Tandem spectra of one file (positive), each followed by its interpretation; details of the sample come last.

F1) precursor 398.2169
381.1915:57 <C20H29O7+ loss of NH3>
381.1535:26
363.1806:100 <C20H27O6+ loss of H2O + NH3>
349.1656:56 <C19H25O6+ loss of CH7NO>
349.1275:37
345.2076:24
345.1699:44 <C20H25O5+ loss of 2 H2O + NH3>
335.1861:44 <C19H27O5+ loss of CH5NO2>
335.1490:22 <C18H23O6+ loss of C2H9NO>
331.1546:62 <C19H23O5+ loss of CH9NO2>
321.1703:36 <C18H25O5+ loss of C2H7NO2>
321.1338:23 <C17H21O6+ loss of C3H11NO>
317.1752:46 <C19H25O4+ loss of CH7NO3>
313.1440:25 <C19H21O4+ loss of CH11NO3>
303.1596:56 <C18H23O4+ loss of C2H9NO3>
303.1230:24 <C17H19O5+ loss of C3H13NO2>
299.1645:22 <C19H23O3+ loss of CH9NO4>
289.1440:26 <C17H21O4+ loss of C3H11NO3>
285.1489:42 <C18H21O3+ loss of C2H11NO4>
275.1617:24
275.1284:21
271.1697:23 <C18H23O2+ loss of C2H9NO5>
271.1334:35 <C17H19O3+ loss of C3H13NO4>
257.1537:32 <C17H21O2+ loss of C3H11NO5>
243.1381:36
229.1230:23
225.1279:23
215.1074:22 <C14H15O2+ loss of C6H17NO5>
171.1165:22 <C13H15+>
133.1013:24 <C10H13+>
119.0857:20 <C9H11+>
116.0707:94
109.0649:21 <C7H9O+>
93.0700:21 <C7H9+>
84.0445:26
83.0493:22 <C5H7O+>
Assignment: The ion is C20H32NO7+. (p = 1.00). Elutes at 483 s.

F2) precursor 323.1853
323.1845:17 <precursor>
305.1752:22 <C18H25O4+ loss of H2O>
287.1645:13 <C18H23O3+ loss of 2 H2O>
273.1490:11 <C17H21O3+ loss of CH6O2>
259.1695:11 <C17H23O2+ loss of CH2O2 + H2O>
259.1334:10 <C16H19O3+ loss of C2H8O2>
245.1543:13 <C16H21O2+ loss of C2H6O3>
245.1171:10 <C15H17O3+ loss of C3H10O2>
231.1382:11 <C15H19O2+ loss of C3H8O3>
231.1022:13
227.1432:15 <C16H19O+ loss of C2H8O4>
217.1226:10 <C14H17O2+ loss of C4H10O3>
215.1072:19
203.1070:10 <C13H15O2+ loss of C5H12O3>
197.0964:17
187.1120:10 <C13H15O+ loss of C5H12O4>
185.1326:15 <C14H17+ loss of C4H10O5>
171.1171:38 <C13H15+ loss of C5H12O5>
171.0806:29 <C12H11O+ loss of C6H16O4>
169.1014:100 <C13H13+ loss of C5H14O5>
159.1169:13 <C12H15+ loss of C6H12O5>
157.1014:15 <C12H13+ loss of C6H14O5>
155.1068:15 <C9H15O2+ loss of C9H12O3>
145.1013:16 <C11H13+ loss of C7H14O5>
143.0858:16 <C11H11+ loss of C7H16O5>
141.0699:10 <C11H9+ loss of C7H18O5>
133.1013:13 <C10H13+ loss of C8H14O5>
131.0857:23 <C10H11+ loss of C8H16O5>
129.0700:17 <C10H9+ loss of C8H18O5>
119.0856:13 <C9H11+>
109.0648:10 <C7H9O+>
107.0856:12 <C8H11+>
105.0700:37 <C8H9+>
95.0856:12 <C7H11+>
93.0700:15 <C7H9+>
91.0543:17 <C7H7+>
Assignment: Ion C18H27O5+, likely [M+H]+ of C18H26O5; structure open. (p = 0.89). Elutes at 483 s.

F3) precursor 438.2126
421.1814:21
403.2141:15
403.1745:20 <C22H27O7+ loss of H2O + NH3>
402.2060:20
389.1599:13 <C21H25O7+ loss of CH7NO>
385.1706:10
375.1782:11
371.1488:13 <C21H23O6+ loss of CH9NO2>
367.1670:26
357.1718:10
353.1385:16 <C21H21O5+ loss of CH11NO3>
349.1573:11
343.1548:13 <C20H23O5+ loss of C2H9NO3>
339.1742:21
339.1234:20 <C20H19O5+ loss of C2H13NO3>
325.1445:12 <C20H21O4+ loss of C2H11NO4>
321.1127:38 <C20H17O4+ loss of C2H15NO4>
311.1284:12 <C19H19O4+ loss of C3H13NO4>
293.1177:32 <C19H17O3+ loss of C3H15NO5>
227.1069:16 <C15H15O2+>
225.0923:12
215.1070:13 <C14H15O2+>
213.0909:11 <C14H13O2+>
209.0969:15 <C15H13O+>
199.1121:11 <C14H15O+>
185.0963:20 <C13H13O+>
173.0963:23 <C12H13O+>
171.0806:100 <C12H11O+>
159.0806:17 <C11H11O+>
157.1012:12 <C12H13+>
155.0855:14 <C12H11+>
145.1013:35 <C11H13+>
143.0857:29 <C11H11+>
131.0856:13 <C10H11+>
129.0700:12 <C10H9+>
105.0701:13 <C8H9+>
Assignment: Ion C22H32NO8+, likely [M+NH4]+ of C22H28O8; structure open. (p = 0.99). Elutes at 489 s.

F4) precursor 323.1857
323.1854:65 <precursor>
305.1751:84 <C18H25O4+ loss of H2O>
287.1646:44 <C18H23O3+ loss of 2 H2O>
277.1803:38 <C17H25O3+ loss of CH2O2>
259.1694:46 <C17H23O2+ loss of CH2O2 + H2O>
245.1543:54 <C16H21O2+ loss of C2H6O3>
245.1174:39 <C15H17O3+ loss of C3H10O2>
231.1385:35 <C15H19O2+ loss of C3H8O3>
231.1023:38
217.1230:40 <C14H17O2+ loss of C4H10O3>
203.1068:43 <C13H15O2+ loss of C5H12O3>
189.0911:44 <C12H13O2+ loss of C6H14O3>
185.1325:40 <C14H17+ loss of C4H10O5>
175.1123:38 <C12H15O+ loss of C6H12O4>
173.1325:39 <C13H17+ loss of C5H10O5>
171.1171:62 <C13H15+ loss of C5H12O5>
171.0806:40 <C12H11O+ loss of C6H16O4>
169.1012:85 <C13H13+ loss of C5H14O5>
161.0965:35 <C11H13O+ loss of C7H14O4>
159.1172:51 <C12H15+ loss of C6H12O5>
157.1013:44 <C12H13+ loss of C6H14O5>
155.0857:53 <C12H11+ loss of C6H16O5>
145.1013:41 <C11H13+ loss of C7H14O5>
143.0858:41 <C11H11+ loss of C7H16O5>
135.0806:36 <C9H11O+ loss of C9H16O4>
133.1013:54 <C10H13+ loss of C8H14O5>
131.0856:46 <C10H11+ loss of C8H16O5>
129.0700:100 <C10H9+ loss of C8H18O5>
121.1012:38 <C9H13+>
119.0856:54 <C9H11+>
109.0650:35 <C7H9O+>
107.0857:47 <C8H11+>
105.0701:67 <C8H9+>
95.0856:41 <C7H11+>
93.0700:39 <C7H9+>
81.0702:44 <C6H9+>
Assignment: Ion C18H27O5+, likely [M+H]+ of C18H26O5; structure open. (p = 0.88). Elutes at 489 s.

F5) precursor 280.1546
263.1278:12 <C15H19O4+ loss of NH3>
249.1122:15 <C14H17O4+ loss of CH5N>
231.1016:32 <C14H15O3+ loss of CH7NO>
217.1224:56 <C14H17O2+ loss of CH5NO2>
203.1066:34 <C13H15O2+ loss of C2H7NO2>
185.0961:100 <C13H13O+ loss of C2H9NO3>
167.0856:36 <C13H11+ loss of C2H11NO4>
157.1012:20 <C12H13+ loss of C3H9NO4>
143.0855:25 <C11H11+ loss of C4H11NO4>
141.0698:7 <C11H9+ loss of C4H13NO4>
129.0698:31 <C10H9+ loss of C5H13NO4>
Assignment: The ion is C15H22NO4+. (p = 1.00). Elutes at 491 s.

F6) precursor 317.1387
317.1385:10 <precursor>
299.2012:10
299.1648:11
299.1283:17 <C18H19O4+ loss of H2O>
285.1125:54 <C17H17O4+ loss of CH4O>
271.1694:9
271.1332:9 <C17H19O3+ loss of CH2O2>
267.1017:30 <C17H15O3+ loss of CH6O2>
257.1538:8
257.1176:31 <C16H17O3+ loss of C2H4O2>
253.1230:8 <C17H17O2+ loss of CH2O2 + H2O>
249.0911:11 <C17H13O2+ loss of CH8O3>
243.1387:8 <C16H19O2+ loss of C2H2O3>
239.1069:100 <C16H15O2+ loss of C2H6O3>
225.0915:7 <C15H13O2+ loss of C3H8O3>
223.0760:12 <C15H11O2+ loss of C3H10O3>
221.0966:28 <C16H13O+ loss of C2H8O4>
211.1121:56 <C15H15O+ loss of C3H6O4>
197.0963:13 <C14H13O+ loss of C4H8O4>
195.1172:15 <C15H15+ loss of C3H6O5>
193.1015:30 <C15H13+ loss of C3H8O5>
183.1171:16 <C14H15+ loss of C4H6O5>
179.0856:12 <C14H11+ loss of C4H10O5>
171.0805:10 <C12H11O+ loss of C6H10O4>
169.1011:14 <C13H13+ loss of C5H8O5>
167.0857:8 <C13H11+ loss of C5H10O5>
161.0962:8 <C11H13O+ loss of C7H8O4>
159.1171:7 <C12H15+ loss of C6H6O5>
157.1012:8 <C12H13+ loss of C6H8O5>
133.1013:7 <C10H13+ loss of C8H8O5>
129.0699:7 <C10H9+ loss of C8H12O5>
119.0856:8 <C9H11+ loss of C9H10O5>
117.0700:10 <C9H9+>
107.0857:8 <C8H11+>
105.0701:21 <C8H9+>
91.0543:12 <C7H7+>
Assignment: The ion is C18H21O5+. (p = 1.00). Elutes at 491 s.

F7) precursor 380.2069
380.2123:23
363.1808:94 <C20H27O6+ loss of NH3>
363.1430:16
345.2070:20
345.1701:100 <C20H25O5+ loss of H2O + NH3>
335.2219:53
331.1544:31 <C19H23O5+ loss of CH7NO>
327.1594:38 <C20H23O4+ loss of 2 H2O + NH3>
317.2121:52
317.1750:54 <C19H25O4+ loss of CH5NO2>
313.1437:25 <C19H21O4+ loss of CH9NO2>
305.2104:22 <C19H29O3+ loss of CHNO3>
303.1593:29 <C18H23O4+ loss of C2H7NO2>
299.2010:25
299.1646:45 <C19H23O3+ loss of CH7NO3>
285.1492:37 <C18H21O3+ loss of C2H9NO3>
271.1697:26 <C18H23O2+ loss of C2H7NO4>
267.1382:16 <C18H19O2+ loss of C2H11NO4>
257.1542:25 <C17H21O2+ loss of C3H9NO4>
243.1385:29 <C16H19O2+ loss of C4H11NO4>
239.1437:19 <C17H19O+ loss of C3H11NO5>
229.1234:15 <C15H17O2+ loss of C5H13NO4>
217.1220:16 <C14H17O2+ loss of C6H13NO4>
205.1227:17 <C13H17O2+ loss of C7H13NO4>
173.1329:19 <C13H17+>
171.1171:20 <C13H15+>
159.1171:20 <C12H15+>
157.1013:16 <C12H13+>
145.1014:16 <C11H13+>
133.1014:21 <C10H13+>
119.0855:17 <C9H11+>
113.0597:17 <C6H9O2+>
109.1014:16 <C8H13+>
107.0857:18 <C8H11+>
95.0857:22 <C7H11+>
93.0700:17 <C7H9+>
Assignment: Ion C20H30NO6+, likely [M+NH4]+ of C20H26O6; structure open. (p = 1.00). Elutes at 491 s.

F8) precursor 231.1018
231.1017:100 <precursor>
213.0910:3 <C14H13O2+ loss of H2O>
203.1067:6 <C13H15O2+ loss of CO>
185.0962:55 <C13H13O+ loss of CH2O2>
169.1014:1
167.0857:60 <C13H11+ loss of CH2O2 + H2O>
157.1013:19 <C12H13+ loss of C2H2O3>
143.0856:46 <C11H11+ loss of C3H4O3>
141.0699:29 <C11H9+ loss of C3H6O3>
131.1263:2
130.1227:2
129.0699:24 <C10H9+ loss of C4H6O3>
128.0619:2
Assignment: The ion is C14H15O3+. (p = 1.00) Co-elutes with F4, which gives this ion as a fragment: possibly formed in the source. Elutes at 492 s.

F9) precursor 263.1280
249.1123:5 <C14H17O4+ loss of CH2>
231.1017:27 <C14H15O3+ loss of CH4O>
217.1225:25 <C14H17O2+ loss of CH2O2>
203.1067:33 <C13H15O2+ loss of C2H4O2>
185.0962:100 <C13H13O+ loss of C2H6O3>
175.0755:3
167.0857:42 <C13H11+ loss of C2H8O4>
157.1013:34 <C12H13+ loss of C3H6O4>
143.0856:37 <C11H11+ loss of C4H8O4>
141.0699:11 <C11H9+ loss of C4H10O4>
129.0699:68 <C10H9+ loss of C5H10O4>
Assignment: The ion is C15H19O4+. (p = 1.00). Elutes at 493 s.

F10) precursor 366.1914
349.2018:3
349.1649:6 <C19H25O6+ loss of NH3>
331.1911:5
331.1542:11 <C19H23O5+ loss of H2O + NH3>
317.1388:2
313.1439:100 <C19H21O4+ loss of 2 H2O + NH3>
303.1594:3
299.1280:3
295.1332:3
285.1852:3
285.1487:3
281.1176:50 <C18H17O3+ loss of CH11NO3>
271.1331:2
267.1384:2
263.1070:77 <C18H15O2+ loss of CH13NO4>
253.1226:11 <C17H17O2+ loss of C2H11NO4>
245.0965:7
235.1121:45 <C17H15O+ loss of C2H13NO5>
229.1227:4 <C15H17O2+ loss of C4H11NO4>
221.0969:4 <C16H13O+ loss of C3H15NO5>
219.1176:5 <C17H15+ loss of C2H13NO6>
217.1018:10 <C17H13+ loss of C2H15NO6>
211.0764:2
207.1172:9 <C16H15+ loss of C3H13NO6>
207.0818:2
196.0883:5
195.0807:5 <C14H11O+ loss of C5H17NO5>
193.1014:3
191.0856:4
183.0807:3
169.1013:5 <C13H13+ loss of C6H15NO6>
167.0855:3
117.0699:2
Assignment: The ion is C19H28NO6+. (p = 0.96). Elutes at 494 s.

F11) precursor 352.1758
335.1857:5
335.1487:4 <C18H23O6+ loss of NH3>
317.1751:7
317.1385:20 <C18H21O5+ loss of H2O + NH3>
299.1638:2
299.1280:14 <C18H19O4+ loss of 2 H2O + NH3>
289.1794:3
289.1437:14 <C17H21O4+ loss of CH5NO2>
285.1125:22 <C17H17O4+ loss of CH9NO2>
281.1180:3
271.1690:3
271.1331:5 <C17H19O3+ loss of CH7NO3>
267.1018:15 <C17H15O3+ loss of CH11NO3>
257.1173:5 <C16H17O3+ loss of C2H9NO3>
239.1069:27 <C16H15O2+ loss of C2H11NO4>
231.1020:3
227.1069:22 <C15H15O2+ loss of C3H11NO4>
223.0756:4
221.0967:3
211.1121:9 <C15H15O+ loss of C3H11NO5>
209.0964:4 <C15H13O+ loss of C3H13NO5>
203.1068:15 <C13H15O2+ loss of C5H11NO4>
199.1122:2
193.1013:4
185.0963:59 <C13H13O+ loss of C5H13NO5>
181.1013:3
175.0755:15 <C11H11O2+ loss of C7H15NO4>
171.1171:2
167.0704:2
157.1014:19 <C12H13+ loss of C6H13NO6>
137.0598:3
129.0699:100 <C10H9+>
112.1122:3
105.0698:2
105.0547:2
93.0700:2
Assignment: The ion is C18H26NO6+. (p = 1.00). Elutes at 495 s.

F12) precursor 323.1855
323.1857:8 <precursor>
305.1752:15 <C18H25O4+ loss of H2O>
291.1595:7 <C17H23O4+ loss of CH4O>
287.1644:7 <C18H23O3+ loss of 2 H2O>
273.1488:100 <C17H21O3+ loss of CH6O2>
255.1384:31 <C17H19O2+ loss of CH8O3>
245.1539:55 <C16H21O2+ loss of C2H6O3>
245.1175:7 <C15H17O3+ loss of C3H10O2>
231.1380:10 <C15H19O2+ loss of C3H8O3>
227.1434:16 <C16H19O+ loss of C2H8O4>
209.1331:8 <C16H17+ loss of C2H10O5>
203.1069:7 <C13H15O2+ loss of C5H12O3>
199.1481:7 <C15H19+ loss of C3H8O5>
189.0911:11 <C12H13O2+ loss of C6H14O3>
185.1326:9 <C14H17+ loss of C4H10O5>
185.0964:8
173.0963:8 <C12H13O+ loss of C6H14O4>
171.1171:8 <C13H15+ loss of C5H12O5>
169.1013:8 <C13H13+ loss of C5H14O5>
161.0962:7 <C11H13O+ loss of C7H14O4>
159.1172:10 <C12H15+ loss of C6H12O5>
157.1015:12 <C12H13+ loss of C6H14O5>
145.1014:14 <C11H13+ loss of C7H14O5>
143.0857:8 <C11H11+ loss of C7H16O5>
133.1015:11 <C10H13+ loss of C8H14O5>
131.0857:8 <C10H11+ loss of C8H16O5>
123.0806:7 <C8H11O+>
121.1013:7 <C9H13+>
121.0650:7 <C8H9O+>
119.0857:10 <C9H11+>
109.0649:7 <C7H9O+>
107.0857:9 <C8H11+>
105.0700:11 <C8H9+>
95.0857:8 <C7H11+>
93.0700:8 <C7H9+>
81.0701:7 <C6H9+>
Assignment: Ion C18H27O5+, likely [M+H]+ of C18H26O5; structure open. (p = 0.90). Elutes at 495 s.

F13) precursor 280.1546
263.1641:4
263.1281:20 <C15H19O4+ loss of NH3>
262.1510:3
249.1122:8 <C14H17O4+ loss of CH5N>
245.1541:4
245.1171:16 <C15H17O3+ loss of H2O + NH3>
231.1019:13 <C14H15O3+ loss of CH7NO>
227.1067:6 <C15H15O2+ loss of 2 H2O + NH3>
217.1226:97 <C14H17O2+ loss of CH5NO2>
213.0919:2
203.1067:51 <C13H15O2+ loss of C2H7NO2>
199.1121:4
189.0910:12 <C12H13O2+ loss of C3H9NO2>
185.0963:70 <C13H13O+ loss of C2H9NO3>
175.0756:3
171.1167:2
167.0856:10 <C13H11+ loss of C2H11NO4>
157.1014:46 <C12H13+ loss of C3H9NO4>
143.0857:19 <C11H11+ loss of C4H11NO4>
141.0695:2
133.1009:2
129.0699:100 <C10H9+ loss of C5H13NO4>
119.0857:3
109.1013:2
107.0854:2
95.0855:2
93.0699:2
89.0597:3
81.0702:3
Assignment: The ion is C15H22NO4+. (p = 1.00). Elutes at 497 s.

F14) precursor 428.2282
411.2077:28
393.1918:56 <C21H29O7+ loss of H2O + NH3>
379.1776:52
379.1308:20
375.1790:28
365.2005:20
361.1651:66 <C20H25O6+ loss of CH9NO2>
351.1805:25 <C19H27O6+ loss of C2H7NO2>
347.1859:26 <C20H27O5+ loss of CH7NO3>
343.1543:24 <C20H23O5+ loss of CH11NO3>
333.1702:50 <C19H25O5+ loss of C2H9NO3>
319.1543:29 <C18H23O5+ loss of C3H11NO3>
315.1595:40 <C19H23O4+ loss of C2H11NO4>
301.1436:40 <C18H21O4+ loss of C3H13NO4>
295.1544:52 <C16H23O5+ loss of C5H11NO3>
287.1647:26 <C18H23O3+ loss of C3H11NO5>
283.1331:24 <C18H19O3+ loss of C3H15NO5>
273.1490:30
259.1330:25
255.1383:30
245.1179:22
241.1234:21
231.1379:21 <C15H19O2+ loss of C6H15NO6>
231.1026:20 <C14H15O3+ loss of C7H19NO5>
227.1076:24 <C15H15O2+>
221.1172:21 <C13H17O3+>
217.1227:20 <C14H17O2+>
157.1011:20 <C12H13+>
149.0961:21 <C10H13O+>
133.1012:31 <C10H13+>
133.0861:57 <C6H13O3+>
119.0857:25 <C9H11+>
107.0856:24 <C8H11+>
93.0699:23 <C7H9+>
89.0599:100 <C4H9O2+>
85.1014:42 <C6H13+>
Assignment: Ion C21H34NO8+, likely [M+NH4]+ of C21H30O8; structure open. (p = 0.90). Elutes at 498 s.

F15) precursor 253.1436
253.1436:100 <precursor>
235.1680:5
235.1329:14 <C14H19O3+ loss of H2O>
221.1174:6 <C13H17O3+ loss of CH4O>
217.1585:4
217.1229:5 <C14H17O2+ loss of 2 H2O>
207.1382:89 <C13H19O2+ loss of CH2O2>
206.1178:9
203.1066:3
199.1482:3
197.0811:57 <C10H13O4+ loss of C4H8>
193.1223:7 <C12H17O2+ loss of C2H4O2>
179.0705:24 <C10H11O3+ loss of C4H10O>
175.1120:6 <C12H15O+ loss of C2H6O3>
169.0862:11 <C9H13O3+ loss of C5H8O>
161.0962:4 <C11H13O+ loss of C3H8O3>
159.1171:5 <C12H15+ loss of C2H6O4>
157.1013:4 <C12H13+ loss of C2H8O4>
155.0707:5 <C8H11O3+ loss of C6H10O>
153.0912:4 <C9H13O2+ loss of C5H8O2>
151.0756:13 <C9H11O2+ loss of C5H10O2>
147.1171:5 <C11H15+ loss of C3H6O4>
133.1014:7 <C10H13+ loss of C4H8O4>
127.0755:13 <C7H11O2+ loss of C7H10O2>
123.0805:3
121.1014:5 <C9H13+ loss of C5H8O4>
119.0856:5 <C9H11+ loss of C5H10O4>
111.0806:4 <C7H11O+ loss of C7H10O3>
109.1013:4
109.0649:12 <C7H9O+ loss of C7H12O3>
107.0856:8 <C8H11+ loss of C6H10O4>
105.0700:4 <C8H9+ loss of C6H12O4>
95.0856:5 <C7H11+ loss of C7H10O4>
93.0700:4 <C7H9+ loss of C7H12O4>
85.0650:5 <C5H9O+ loss of C9H12O3>
81.0701:8 <C6H9+ loss of C8H12O4>
Assignment: Ion C14H21O4+, likely [M+H]+ of C14H20O4; structure open. (p = 0.91). Elutes at 499 s.

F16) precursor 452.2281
435.2025:36 <C23H31O8+ loss of NH3>
417.2339:16
417.1860:62
403.1768:29
399.2252:23 <C20H33NO7+•>
399.1729:28
389.1966:28 <C22H29O6+ loss of CH5NO2>
385.1631:33
381.1652:17
371.1839:22
367.1542:100 <C22H23O5+ loss of CH11NO3>
357.2073:22 <C22H29O4+ loss of CH5NO4>
357.1700:30 <C21H25O5+ loss of C2H9NO3>
339.1597:27 <C21H23O4+ loss of C2H11NO4>
335.1283:86 <C21H19O4+ loss of C2H15NO4>
329.1754:17 <C20H25O4+ loss of C3H9NO4>
325.1436:18 <C20H21O4+ loss of C3H13NO4>
323.1281:18 <C20H19O4+ loss of C3H15NO4>
311.1646:20 <C20H23O3+ loss of C3H11NO5>
307.1335:51 <C20H19O3+ loss of C3H15NO5>
297.1490:19
291.1011:17
289.1220:19 <C20H17O2+ loss of C3H17NO6>
279.1381:17
173.0961:19 <C12H13O+>
159.1171:18 <C12H15+>
157.1016:18 <C12H13+>
145.1013:17 <C11H13+>
133.1012:28 <C10H13+>
119.0855:18 <C9H11+>
109.1013:19 <C8H13+>
109.0652:18 <C7H9O+>
107.0858:19 <C8H11+>
95.0856:18 <C7H11+>
93.0701:21 <C7H9+>
81.0702:19 <C6H9+>
Assignment: The ion is C23H34NO8+. (p = 0.99). Elutes at 500 s.

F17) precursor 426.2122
409.1834:59
391.2133:50
391.1747:72 <C21H27O7+ loss of H2O + NH3>
377.1598:81 <C20H25O7+ loss of CH7NO>
373.2039:33
363.1805:40 <C20H27O6+ loss of CH5NO2>
359.1864:33
359.1488:56 <C20H23O6+ loss of CH9NO2>
349.1650:42 <C19H25O6+ loss of C2H7NO2>
345.1704:38 <C20H25O5+ loss of CH7NO3>
331.1544:66 <C19H23O5+ loss of C2H9NO3>
317.1392:35 <C18H21O5+ loss of C3H11NO3>
313.1800:29 <C20H25O3+ loss of CH7NO5>
313.1433:39 <C19H21O4+ loss of C2H11NO4>
303.1592:35 <C18H23O4+ loss of C3H9NO4>
299.1282:34 <C18H19O4+ loss of C3H13NO4>
285.1491:41 <C18H21O3+ loss of C3H11NO5>
271.1330:44
253.1239:32
245.1172:74 <C15H17O3+ loss of C6H15NO5>
243.1377:33 <C16H19O2+ loss of C5H13NO6>
229.1225:29 <C15H17O2+ loss of C6H15NO6>
227.1071:96 <C15H15O2+ loss of C6H17NO6>
217.1229:45 <C14H17O2+>
199.1121:81 <C14H15O+>
185.0963:30 <C13H13O+>
181.1014:35 <C14H13+>
173.0969:29 <C12H13O+>
171.1170:62 <C13H15+>
169.1013:39 <C13H13+>
145.1013:33 <C11H13+>
133.1014:31 <C10H13+>
121.1013:30 <C9H13+>
119.0856:48 <C9H11+>
107.0856:33 <C8H11+>
101.0599:100 <C5H9O2+>
Assignment: Ion C21H32NO8+, likely [M+NH4]+ of C21H28O8; structure open. (p = 0.91). Elutes at 501 s.

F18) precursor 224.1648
224.1647:100 <precursor>
206.1542:73 <C13H20NO+ loss of H2O>
180.1385:2
178.1227:5 <C11H16NO+ loss of C2H6O>
164.1071:23 <C10H14NO+ loss of C3H8O>
163.0994:4
152.1072:4 <C9H14NO+ loss of C4H8O>
150.0914:3
138.0914:3
136.0757:2
Assignment: Ion C13H22NO2+, likely [M+H]+ of C13H21NO2; structure open. (p = 0.86). Elutes at 503 s.

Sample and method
Source given for the study: environmental samples
Acquired on: Q Exactive
Study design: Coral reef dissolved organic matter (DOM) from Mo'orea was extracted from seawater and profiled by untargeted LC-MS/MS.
Setting: coral reef, Mo'orea
Method: Q Exactive LC-MS/MS, PPL extract
Material: seawater DOM (PPL extract)
Study: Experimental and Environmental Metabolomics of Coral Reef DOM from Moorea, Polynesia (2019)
